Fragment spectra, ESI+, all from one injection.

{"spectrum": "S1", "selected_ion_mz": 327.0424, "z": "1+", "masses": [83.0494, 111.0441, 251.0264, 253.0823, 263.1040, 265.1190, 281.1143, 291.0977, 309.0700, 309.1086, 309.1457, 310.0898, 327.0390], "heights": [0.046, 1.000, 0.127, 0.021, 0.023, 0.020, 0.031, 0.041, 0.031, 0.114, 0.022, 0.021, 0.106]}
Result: No annotation. Retention 0.9 min.

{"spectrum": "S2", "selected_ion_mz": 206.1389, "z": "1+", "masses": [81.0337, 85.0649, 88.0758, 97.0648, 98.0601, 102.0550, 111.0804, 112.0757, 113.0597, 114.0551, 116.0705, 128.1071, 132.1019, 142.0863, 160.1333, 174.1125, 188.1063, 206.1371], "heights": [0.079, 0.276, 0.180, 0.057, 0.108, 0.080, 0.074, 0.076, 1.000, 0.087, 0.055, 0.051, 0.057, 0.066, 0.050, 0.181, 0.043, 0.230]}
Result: C9H20NO4+; most likely C9H19NO4 as [M+H]+. No structure assigned. Confidence 0.71. Retention 0.9 min.
Assigned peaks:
- 206.1371 = precursor
- 174.1125 = C8H16NO3+ loss of CH4O
- 160.1333 = C8H18NO2+ loss of CH2O2
- 142.0863 = C7H12NO2+ loss of C2H8O2
- 132.1019 = C6H14NO2+ loss of C3H6O2
- 128.1071 = C7H14NO+ loss of C2H6O3
- 116.0705 = C5H10NO2+ loss of C4H10O2
- 113.0597 = C6H9O2+ loss of C3H11NO2
- 112.0757 = C6H10NO+ loss of C3H10O3
- 111.0804 = C7H11O+ loss of C2H9NO3
- 102.0550 = C4H8NO2+
- 98.0601 = C5H8NO+
- 97.0648 = C6H9O+
- 88.0758 = C4H10NO+
- 85.0649 = C5H9O+
- 81.0337 = C5H5O+

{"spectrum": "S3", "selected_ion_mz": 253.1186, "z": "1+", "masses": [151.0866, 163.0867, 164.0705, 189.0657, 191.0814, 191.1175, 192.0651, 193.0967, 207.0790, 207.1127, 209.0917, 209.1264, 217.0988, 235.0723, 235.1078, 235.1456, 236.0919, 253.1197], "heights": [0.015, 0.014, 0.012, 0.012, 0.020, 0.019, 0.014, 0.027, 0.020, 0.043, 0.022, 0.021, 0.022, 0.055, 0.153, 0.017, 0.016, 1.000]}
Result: The ion is C12H17N2O4+. Confidence 0.99. Retention 1.0 min.
Assigned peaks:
- 253.1197 = precursor
- 236.0919 = C12H14NO4+ loss of NH3
- 235.1078 = C12H15N2O3+ loss of H2O
- 209.0917 = C10H13N2O3+ loss of C2H4O
- 207.1127 = C11H15N2O2+ loss of CH2O2
- 193.0967 = C10H13N2O2+ loss of C2H4O2
- 192.0651 = C10H10NO3+ loss of C2H7NO
- 191.1175 = C11H15N2O+ loss of CH2O3
- 191.0814 = C10H11N2O2+ loss of C2H6O2
- 189.0657 = C10H9N2O2+ loss of C2H8O2
- 164.0705 = C9H10NO2+ loss of C3H7NO2
- 163.0867 = C9H11N2O+ loss of C3H6O3
- 151.0866 = C8H11N2O+

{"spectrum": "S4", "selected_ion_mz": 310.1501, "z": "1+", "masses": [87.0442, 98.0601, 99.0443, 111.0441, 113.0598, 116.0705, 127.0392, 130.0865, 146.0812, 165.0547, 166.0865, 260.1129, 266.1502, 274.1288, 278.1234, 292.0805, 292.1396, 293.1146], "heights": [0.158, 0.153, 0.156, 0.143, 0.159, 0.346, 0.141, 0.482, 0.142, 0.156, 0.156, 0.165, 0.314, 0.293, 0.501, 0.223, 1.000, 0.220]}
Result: The ion is C12H24NO8+. This ion alone may not settle the call. Confidence 0.92. Retention 0.9 min.
Assigned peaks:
- 292.1396 = C12H22NO7+ loss of H2O
- 278.1234 = C11H20NO7+ loss of CH4O
- 274.1288 = C12H20NO6+ loss of 2 H2O
- 260.1129 = C11H18NO6+ loss of CH6O2
- 166.0865 = C9H12NO2+
- 165.0547 = C9H9O3+
- 146.0812 = C6H12NO3+
- 130.0865 = C6H12NO2+
- 127.0392 = C6H7O3+
- 116.0705 = C5H10NO2+
- 113.0598 = C6H9O2+
- 111.0441 = C6H7O2+
- 99.0443 = C5H7O2+
- 98.0601 = C5H8NO+
- 87.0442 = C4H7O2+

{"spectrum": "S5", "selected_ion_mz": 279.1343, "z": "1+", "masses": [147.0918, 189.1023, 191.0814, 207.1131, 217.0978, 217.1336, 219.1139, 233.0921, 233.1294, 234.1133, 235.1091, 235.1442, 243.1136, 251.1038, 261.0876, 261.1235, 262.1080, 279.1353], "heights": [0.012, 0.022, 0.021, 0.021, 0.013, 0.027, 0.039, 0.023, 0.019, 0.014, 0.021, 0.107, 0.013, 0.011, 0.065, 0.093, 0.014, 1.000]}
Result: The ion is C14H19N2O4+. Confidence 0.97. Retention 1.0 min.
Assigned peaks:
- 279.1353 = precursor
- 262.1080 = C14H16NO4+ loss of NH3
- 261.1235 = C14H17N2O3+ loss of H2O
- 243.1136 = C14H15N2O2+ loss of 2 H2O
- 235.1442 = C13H19N2O2+ loss of CO2
- 234.1133 = C13H16NO3+ loss of CH3NO
- 233.1294 = C13H17N2O2+ loss of CH2O2
- 233.0921 = C12H13N2O3+ loss of C2H6O
- 217.1336 = C13H17N2O+ loss of CH2O3
- 217.0978 = C12H13N2O2+ loss of C2H6O2
- 207.1131 = C11H15N2O2+ loss of C3H4O2
- 191.0814 = C10H11N2O2+ loss of C4H8O2
- 189.1023 = C11H13N2O+ loss of C3H6O3
- 147.0918 = C9H11N2+

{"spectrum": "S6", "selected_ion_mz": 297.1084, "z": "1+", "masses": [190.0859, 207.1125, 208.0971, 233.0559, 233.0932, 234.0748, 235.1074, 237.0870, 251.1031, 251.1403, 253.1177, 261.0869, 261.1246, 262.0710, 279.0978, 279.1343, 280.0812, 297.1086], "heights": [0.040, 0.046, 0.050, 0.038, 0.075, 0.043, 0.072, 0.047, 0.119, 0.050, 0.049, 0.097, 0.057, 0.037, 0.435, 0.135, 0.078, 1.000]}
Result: The ion is C13H17N2O6+. Confidence 1.00. Retention 1.0 min.
Assigned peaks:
- 297.1086 = precursor
- 280.0812 = C13H14NO6+ loss of NH3
- 279.0978 = C13H15N2O5+ loss of H2O
- 262.0710 = C13H12NO5+ loss of H2O + NH3
- 261.0869 = C13H13N2O4+ loss of 2 H2O
- 253.1177 = C12H17N2O4+ loss of CO2
- 251.1031 = C12H15N2O4+ loss of CH2O2
- 237.0870 = C11H13N2O4+ loss of C2H4O2
- 235.1074 = C12H15N2O3+ loss of CH2O3
- 233.0559 = C11H9N2O4+ loss of C2H8O2
- 208.0971 = C11H14NO3+ loss of C2H3NO3
- 207.1125 = C11H15N2O2+ loss of C2H2O4
- 190.0859 = C11H12NO2+

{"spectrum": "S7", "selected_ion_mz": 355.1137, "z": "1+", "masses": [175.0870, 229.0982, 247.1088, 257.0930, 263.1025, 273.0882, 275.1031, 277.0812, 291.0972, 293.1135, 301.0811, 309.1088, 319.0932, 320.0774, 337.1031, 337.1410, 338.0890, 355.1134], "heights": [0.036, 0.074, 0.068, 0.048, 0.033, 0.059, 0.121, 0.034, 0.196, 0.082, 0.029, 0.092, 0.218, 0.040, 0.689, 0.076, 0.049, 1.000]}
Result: C15H19N2O8+; most likely C15H18N2O8 as [M+H]+. No structure assigned. Confidence 0.87. Retention 1.0 min.
Assigned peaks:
- 355.1134 = precursor
- 337.1031 = C15H17N2O7+ loss of H2O
- 320.0774 = C15H14NO7+ loss of H2O + NH3
- 319.0932 = C15H15N2O6+ loss of 2 H2O
- 309.1088 = C14H17N2O6+ loss of CH2O2
- 301.0811 = C15H13N2O5+ loss of 3 H2O
- 293.1135 = C14H17N2O5+ loss of CH2O3
- 291.0972 = C14H15N2O5+ loss of CH2O2 + H2O
- 277.0812 = C13H13N2O5+ loss of C2H6O3
- 275.1031 = C14H15N2O4+ loss of CH4O4
- 263.1025 = C13H15N2O4+ loss of C2H4O4
- 257.0930 = C14H13N2O3+ loss of CH6O5
- 175.0870 = C10H11N2O+
Chance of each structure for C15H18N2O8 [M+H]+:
- O=C(O)CCCC(NC=CC1=CC(C(=O)O)=NC(C(=O)O)C1)C(=O)O (in silico) (0.08)
- Nc1c(CC(=O)O)c(N)c(CC(=O)O)c(CC(=O)O)c1CCC(=O)O (0.04)
- Nc1c(CCC(=O)O)c(CC(=O)O)c(N)c(CC(=O)O)c1CC(=O)O (0.03)
- other (0.85)

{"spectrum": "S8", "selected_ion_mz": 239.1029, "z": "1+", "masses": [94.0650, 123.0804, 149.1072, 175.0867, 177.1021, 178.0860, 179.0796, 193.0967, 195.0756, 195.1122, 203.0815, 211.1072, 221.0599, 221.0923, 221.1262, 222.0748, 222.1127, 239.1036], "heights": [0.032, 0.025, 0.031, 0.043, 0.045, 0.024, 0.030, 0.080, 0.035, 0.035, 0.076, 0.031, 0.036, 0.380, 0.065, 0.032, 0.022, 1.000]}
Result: The ion is C11H15N2O4+. Confidence 1.00. Retention 1.0 min.
Assigned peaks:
- 239.1036 = precursor
- 221.0923 = C11H13N2O3+ loss of H2O
- 211.1072 = C10H15N2O3+ loss of CO
- 203.0815 = C11H11N2O2+ loss of 2 H2O
- 195.1122 = C10H15N2O2+ loss of CO2
- 195.0756 = C9H11N2O3+ loss of C2H4O
- 193.0967 = C10H13N2O2+ loss of CH2O2
- 178.0860 = C10H12NO2+ loss of CH3NO2
- 177.1021 = C10H13N2O+ loss of CH2O3
- 175.0867 = C10H11N2O+ loss of CH2O2 + H2O
- 149.1072 = C9H13N2+ loss of C2H2O4
- 123.0804 = C8H11O+
- 94.0650 = C6H8N+

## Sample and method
Source given for the study: environmental samples
Acquired on: Q Exactive
Setting: dark incubation experiment
Material: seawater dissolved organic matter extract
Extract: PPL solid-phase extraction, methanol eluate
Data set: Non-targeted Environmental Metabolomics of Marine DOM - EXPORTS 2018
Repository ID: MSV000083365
